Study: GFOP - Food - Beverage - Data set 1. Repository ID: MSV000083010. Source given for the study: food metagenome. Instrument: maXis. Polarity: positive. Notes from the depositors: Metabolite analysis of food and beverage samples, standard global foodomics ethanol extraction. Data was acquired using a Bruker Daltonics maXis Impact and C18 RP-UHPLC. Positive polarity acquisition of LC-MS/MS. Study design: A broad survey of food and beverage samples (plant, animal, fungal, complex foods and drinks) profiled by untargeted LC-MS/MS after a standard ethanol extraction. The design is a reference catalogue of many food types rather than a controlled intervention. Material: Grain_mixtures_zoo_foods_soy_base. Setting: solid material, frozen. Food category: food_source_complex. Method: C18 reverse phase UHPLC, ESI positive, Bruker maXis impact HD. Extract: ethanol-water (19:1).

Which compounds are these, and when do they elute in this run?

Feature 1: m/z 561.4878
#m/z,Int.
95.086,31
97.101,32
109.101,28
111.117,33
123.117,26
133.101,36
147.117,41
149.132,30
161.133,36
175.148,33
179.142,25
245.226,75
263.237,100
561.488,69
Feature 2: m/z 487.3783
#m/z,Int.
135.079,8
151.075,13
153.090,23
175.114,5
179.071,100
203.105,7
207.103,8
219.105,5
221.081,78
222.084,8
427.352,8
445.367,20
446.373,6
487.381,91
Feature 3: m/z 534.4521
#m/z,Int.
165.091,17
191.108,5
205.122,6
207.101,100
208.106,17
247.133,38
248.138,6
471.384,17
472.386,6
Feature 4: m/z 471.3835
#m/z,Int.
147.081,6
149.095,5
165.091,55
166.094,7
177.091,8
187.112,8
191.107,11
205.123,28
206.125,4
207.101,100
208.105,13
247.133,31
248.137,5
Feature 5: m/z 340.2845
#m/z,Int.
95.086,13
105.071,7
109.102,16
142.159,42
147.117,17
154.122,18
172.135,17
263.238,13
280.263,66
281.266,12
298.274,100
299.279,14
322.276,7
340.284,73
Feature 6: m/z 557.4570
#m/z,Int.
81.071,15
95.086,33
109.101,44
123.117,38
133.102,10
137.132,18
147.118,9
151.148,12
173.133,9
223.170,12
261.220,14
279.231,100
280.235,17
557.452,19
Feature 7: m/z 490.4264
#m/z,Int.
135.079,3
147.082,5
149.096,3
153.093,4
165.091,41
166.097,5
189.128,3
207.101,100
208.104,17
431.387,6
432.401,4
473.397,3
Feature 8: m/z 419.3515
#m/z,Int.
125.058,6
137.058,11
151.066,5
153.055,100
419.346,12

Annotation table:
1 (561.4878): The ion is C36H65O4+. Eluted at 8.6 min.
Assigned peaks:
95.086: C7H11+
97.101: C7H13+
109.101: C8H13+
111.117: C8H15+
123.117: C9H15+
133.101: C10H13+
147.117: C11H15+
149.132: C11H17+
161.133: C12H17+
175.148: C13H19+
179.142: C12H19O+
245.226: C18H29+
263.237: C18H31O+
561.488: C36H65O4+ (precursor)
2 (487.3783): The ion is C31H51O4+. Eluted at 10.9 min.
Assigned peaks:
151.075: C9H11O2+
153.090: C9H13O2+
179.071: C10H11O3+
221.081: C12H13O4+
445.367: C29H49O3+ (loss of C2H2O)
487.381: C31H51O4+ (precursor)
3 (534.4521): Likely formula C33H56O4 ([M+NH4]+, ion C33H60NO4+). Estimated probability 0.97. Eluted at 10.6 min.
Assigned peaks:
165.091: C10H13O2+
205.122: C13H17O2+
207.101: C12H15O3+
247.133: C15H19O3+
471.384: C31H51O3+ (loss of C2H9NO)
4 (471.3835): The ion is C31H51O3+. Eluted at 10.6 min.
Assigned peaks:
147.081: C10H11O+
165.091: C10H13O2+
177.091: C11H13O2+
187.112: C13H15O+
191.107: C12H15O2+
205.123: C13H17O2+
207.101: C12H15O3+
247.133: C15H19O3+
5 (340.2845): The ion is C20H38NO3+. Estimated probability 0.99. Eluted at 7.9 min.
Assigned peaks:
95.086: C7H11+
109.102: C8H13+
142.159: C9H20N+
147.117: C11H15+
154.122: C9H16NO+
280.263: C18H34NO+ (loss of C2H4O2)
298.274: C18H36NO2+ (loss of C2H2O)
340.284: C20H38NO3+ (precursor)
6 (557.4570): The ion is C36H61O4+. Estimated probability 1.00. Eluted at 8.2 min.
Assigned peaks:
95.086: C7H11+
109.101: C8H13+
123.117: C9H15+
133.102: C10H13+
137.132: C10H17+
151.148: C11H19+
223.170: C14H23O2+
261.220: C18H29O+
279.231: C18H31O2+
557.452: C36H61O4+ (precursor)
7 (490.4264): Putatively alpha-TOCHOPHERYL ACETATE (C31H52O3, [M+NH4]+): CC(=O)Oc1c(C)c(C)c2c(c1C)CCC(C)(CCCC(C)CCCC(C)CCCC(C)C)O2 The spectrum does not place double bonds or branches. Eluted at 11.4 min.
Assigned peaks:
149.096: C10H13O+
165.091: C10H13O2+
207.101: C12H15O3+
431.387: C29H51O2+ (loss of C2H5NO)
8 (419.3515): The ion is C27H47O3+. Estimated probability 0.96. Eluted at 10.4 min.
Assigned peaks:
153.055: C8H9O3+
